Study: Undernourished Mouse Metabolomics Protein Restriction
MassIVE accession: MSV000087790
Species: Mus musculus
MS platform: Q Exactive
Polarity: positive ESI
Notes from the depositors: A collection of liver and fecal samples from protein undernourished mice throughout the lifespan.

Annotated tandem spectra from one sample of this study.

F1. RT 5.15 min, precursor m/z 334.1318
55.0544: 15 (C4H7+), 67.0542: 11 (C5H7+)
69.0699: 6 (C5H9+), 71.0854: 8 (C5H11+)
76.0212: 22 (C2H6NS+), 79.0542: 14 (C6H7+)
81.0698: 16 (C6H9+), 83.0128: 7 (C4H3O2+)
91.0542: 6 (C7H7+), 93.0699: 13 (C7H9+)
95.0855: 6 (C7H11+), 97.0647: 8 (C6H9O+)
99.0441: 10 (C5H7O2+), 99.0803: 10 (C6H11O+)
107.0486: 8 (C7H7O+), 107.0854: 29 (C8H11+)
109.0644: 7 (C7H9O+), 109.1013: 6 (C8H13+)
111.0440: 6 (C6H7O2+), 117.0698: 13 (C9H9+)
118.0323: 9 (C4H8NOS+), 122.0269: 100 (C3H8NO2S+)
132.0114: 8 (C4H6NO2S+), 135.0804: 28 (C9H11O+)
153.0910: 31 (C9H13O2+), 164.0373: 80 (C5H10NO3S+)
228.1035: 9, 274.1108: 19 (C12H20NO4S+ (C2H4O2 lost))
ID: Ion C14H24NO6S+, likely [M+H]+ of C14H23NO6S; structure open.
Possible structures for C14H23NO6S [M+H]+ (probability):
  8% CC(=O)NC(CSC1CC(=O)OC1CCCCCO)C(=O)O
  3% CCCCC(O)C1OC(=O)CC1SCC(NC(C)=O)C(=O)O (in silico)
  89% none of these

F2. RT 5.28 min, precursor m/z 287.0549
53.9486: 1, 65.0386: 10 (C5H5+)
67.0541: 1, 69.0697: 1
75.8975: 1, 79.0541: 1
81.0699: 2, 93.0698: 2
95.0854: 2, 107.0490: 4 (C7H7O+)
109.1009: 1, 111.0437: 1
121.0282: 2 (C7H5O2+), 121.0395: 2
123.0442: 1 (C7H7O2+), 123.1167: 1
139.0297: 1, 153.0180: 4 (C7H5O4+)
165.0175: 1 (C8H5O4+), 167.0338: 1 (C8H7O4+)
195.0286: 11 (C9H7O5+ (C6H4O lost)), 241.0483: 1
245.0435: 7 (C13H9O5+ (C2H2O lost)), 269.0419: 1
287.0546: 100 (precursor)
ID: Ion formula C15H11O6+; adduct and structure open.

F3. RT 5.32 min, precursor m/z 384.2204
55.0545: 7 (C4H7+), 67.0542: 9 (C5H7+)
69.0699: 7 (C5H9+), 79.0541: 5 (C6H7+)
81.0698: 13 (C6H9+), 84.0443: 7 (C4H6NO+)
91.0543: 15 (C7H7+), 93.0697: 14 (C7H9+)
95.0854: 20 (C7H11+), 105.0698: 23 (C8H9+)
107.0857: 20 (C8H11+), 109.1011: 32 (C8H13+)
119.0854: 21 (C9H11+), 121.1011: 10 (C9H13+)
122.0269: 6 (C3H8NO2S+), 123.1169: 6 (C9H15+)
130.0495: 8 (C5H8NO3+), 133.1012: 15 (C10H13+)
135.1165: 8 (C10H15+), 137.1779: 2
147.1166: 42 (C11H15+), 161.1323: 7 (C12H17+)
164.0374: 5 (C5H10NO3S+), 174.8835: 2
199.0995: 3, 199.9743: 2
203.1792: 100 (C15H23+), 208.2591: 3
ID: Level 4: C20H34NO4S+.

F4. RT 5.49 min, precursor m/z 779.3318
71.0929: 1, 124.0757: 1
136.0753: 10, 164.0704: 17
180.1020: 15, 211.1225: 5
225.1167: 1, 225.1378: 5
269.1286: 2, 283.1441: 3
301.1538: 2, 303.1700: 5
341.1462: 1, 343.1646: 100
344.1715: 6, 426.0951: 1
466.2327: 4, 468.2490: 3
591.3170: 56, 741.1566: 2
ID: No confident match or formula.

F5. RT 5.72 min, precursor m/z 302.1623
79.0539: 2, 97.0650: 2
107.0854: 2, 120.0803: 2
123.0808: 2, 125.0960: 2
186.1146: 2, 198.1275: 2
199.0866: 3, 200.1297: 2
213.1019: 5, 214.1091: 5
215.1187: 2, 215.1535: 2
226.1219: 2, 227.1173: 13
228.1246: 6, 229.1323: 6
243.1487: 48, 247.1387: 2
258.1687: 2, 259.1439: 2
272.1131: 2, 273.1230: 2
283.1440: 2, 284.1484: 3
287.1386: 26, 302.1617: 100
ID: Unknown.

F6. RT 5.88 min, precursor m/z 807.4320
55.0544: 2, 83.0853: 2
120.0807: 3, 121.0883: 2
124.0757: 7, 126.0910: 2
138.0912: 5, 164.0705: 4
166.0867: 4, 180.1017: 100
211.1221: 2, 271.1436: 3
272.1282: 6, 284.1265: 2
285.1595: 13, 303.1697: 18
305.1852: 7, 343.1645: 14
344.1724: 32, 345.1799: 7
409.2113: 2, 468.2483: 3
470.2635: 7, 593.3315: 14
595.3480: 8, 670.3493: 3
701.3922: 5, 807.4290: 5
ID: No annotation.

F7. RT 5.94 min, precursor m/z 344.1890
55.0545: 26 (C4H7+), 57.0701: 30 (C4H9+)
67.0543: 39 (C5H7+), 69.0698: 36 (C5H9+)
71.0855: 32 (C5H11+), 79.0542: 39 (C6H7+)
81.0698: 67 (C6H9+), 85.1011: 14 (C6H13+)
88.0393: 25 (C3H6NO2+), 91.0542: 23 (C7H7+)
93.0699: 39 (C7H9+), 95.0856: 46 (C7H11+)
96.0444: 17 (C5H6NO+), 97.0648: 18 (C6H9O+)
105.0694: 20 (C8H9+), 107.0854: 24 (C8H11+)
109.1011: 18 (C8H13+), 119.0857: 15 (C9H11+)
121.1014: 24 (C9H13+), 139.0212: 15 (C7H7OS+)
155.1430: 21 (C10H19O+), 222.1851: 77 (C14H24NO+)
223.1684: 37 (C14H23O2+), 239.1461: 100 (C14H23OS+)
280.1726: 14 (C16H26NOS+ (CH2O2 + H2O lost)), 291.1943: 23
326.1783: 15 (C17H28NO3S+ (H2O lost)), 344.1884: 85 (precursor)
ID: Ion formula probably C17H30NO4S+.

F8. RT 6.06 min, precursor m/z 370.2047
55.0545: 10 (C4H7+), 57.0701: 9 (C4H9+)
67.0542: 48 (C5H7+), 69.0698: 19 (C5H9+)
76.0215: 20 (C2H6NS+), 79.0542: 37 (C6H7+)
81.0698: 46 (C6H9+), 83.0492: 9 (C5H7O+)
91.0542: 72 (C7H7+), 93.0699: 30 (C7H9+)
95.0855: 28 (C7H11+), 105.0004: 11 (C3H5O2S+)
105.0698: 100 (C8H9+), 107.0853: 16 (C8H11+)
109.1012: 12 (C8H13+), 117.0696: 11 (C9H9+)
119.0855: 73 (C9H11+), 121.1012: 13 (C9H13+)
122.0269: 87 (C3H8NO2S+), 123.1165: 28 (C9H15+)
131.0856: 12 (C10H11+), 133.1010: 39 (C10H13+)
147.0799: 17 (C10H11O+), 147.1172: 28 (C11H15+)
189.1637: 72 (C14H21+), 231.1738: 15 (C16H23O+)
249.1846: 14 (C16H25O2+), 370.2039: 11 (precursor)
ID: Ion C19H32NO4S+, likely [M+H]+ of C19H31NO4S; structure open.
Possible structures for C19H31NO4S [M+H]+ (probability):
  14% CCCCCCCC=CC=CC=CC(CC(=O)O)SCC(N)C(=O)O (in silico)
  86% none of these

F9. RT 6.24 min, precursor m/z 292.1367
55.0543: 5 (C4H7+), 67.0542: 4 (C5H7+)
81.0698: 3 (C6H9+), 86.9139: 2
106.0652: 11 (C7H8N+), 119.0854: 3 (C9H11+)
130.0653: 7 (C9H8N+), 156.0803: 3 (C11H10N+)
162.0372: 4 (C9H8NS+), 163.0449: 4 (C9H9NS+•)
164.0531: 4 (C9H10NS+), 176.0528: 7 (C10H10NS+)
179.7784: 3, 212.1422: 3
246.1316: 4 (C15H20NS+ (CH2O2 lost)), 274.1258: 38 (C16H20NOS+ (H2O lost))
292.1364: 100 (precursor)
ID: Ion C16H22NO2S+, likely [M+H]+ of C16H21NO2S; structure open.

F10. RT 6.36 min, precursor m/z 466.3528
55.0546: 9 (C4H7+), 69.0701: 7
79.0538: 5 (C6H7+), 81.0698: 13 (C6H9+)
83.0858: 5, 93.0698: 10 (C7H9+)
95.0854: 8 (C7H11+), 97.1013: 8 (C7H13+)
105.0699: 13 (C8H9+), 107.0853: 13 (C8H11+)
109.1010: 7 (C8H13+), 119.0858: 8 (C9H11+)
131.0857: 5 (C10H11+), 133.1012: 14 (C10H13+)
143.0854: 6 (C11H11+), 145.1017: 10 (C11H13+)
147.1171: 8 (C11H15+), 157.1018: 8 (C12H13+)
159.1168: 14 (C12H15+), 171.1167: 7 (C13H15+)
183.1161: 5 (C14H15+), 261.9667: 4
395.2943: 22 (C27H39O2+ (H9NO3 lost)), 413.3047: 100 (C27H41O3+ (2 H2O + NH3 lost))
466.3521: 11 (precursor)
ID: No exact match. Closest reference: 3-Dehydrocholic acid, CC(CCC(=O)O)C1CCC2C3C(O)CC4CC(=O)CCC4(C)C3CC(O)C12C ([M+NH4]+ 424.3057), shifted by +42.0470 (+C3H6). Ion C27H48NO5+, neutral C27H44O5. The scaffold is a hypothesis.

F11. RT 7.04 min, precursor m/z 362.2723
55.0545: 59 (C4H7+), 57.0701: 42 (C4H9+)
58.9951: 9 (C2H3S+), 67.0543: 6 (C5H7+)
69.0699: 100 (C5H9+), 71.0855: 38 (C5H11+)
76.0212: 8 (C2H6NS+), 81.0698: 11 (C6H9+)
83.0854: 89 (C6H11+), 85.1011: 20 (C6H13+)
86.9899: 11 (C3H3OS+), 91.0540: 6 (C7H7+)
94.8789: 5, 97.1012: 97 (C7H13+)
105.0004: 9 (C3H5O2S+), 111.1167: 43 (C8H15+)
122.0270: 12 (C3H8NO2S+), 125.1324: 20 (C9H17+)
139.1487: 9 (C10H19+), 233.0838: 5
241.2522: 24 (C16H33O+), 294.8709: 6
345.2465: 17 (C19H37O3S+ (NH3 lost)), 362.2719: 9 (precursor)
ID: Ion C19H40NO3S+, likely [M+H]+ of C19H39NO3S; structure open.

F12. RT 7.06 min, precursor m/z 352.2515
55.0545: 15 (C4H7+), 57.0701: 14 (C4H9+)
67.0542: 24 (C5H7+), 67.9445: 5
69.0215: 4, 69.0699: 16 (C5H9+)
70.0651: 7 (C4H8N+), 71.0853: 7 (C5H11+)
79.0545: 5 (C6H7+), 81.0699: 32 (C6H9+)
82.8937: 5, 83.0854: 9 (C6H11+)
89.1071: 5, 95.0853: 35 (C7H11+)
95.9743: 5, 105.9958: 27 (C2H4NO2S+)
109.1013: 15 (C8H13+), 122.0110: 5
124.0063: 70 (C2H6NO3S+), 151.0388: 5
200.1187: 6, 252.2689: 15 (C17H34N+ (H4O4S lost))
274.0918: 9, 302.9579: 6
307.3227: 5, 334.2405: 100 (C17H36NO3S+ (H2O lost))
345.3928: 5, 352.2515: 62 (precursor)
ID: Ion C17H38NO4S+, likely [M+H]+ of C17H37NO4S; structure open.
Possible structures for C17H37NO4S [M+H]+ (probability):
  30% Capnine, CC(C)CCCCCCCCCCCC(O)C(N)CS(=O)(=O)O
  8% CCCCCCCCCCCCCCC(O)C(N)CS(=O)(=O)O (in silico)
  62% none of these
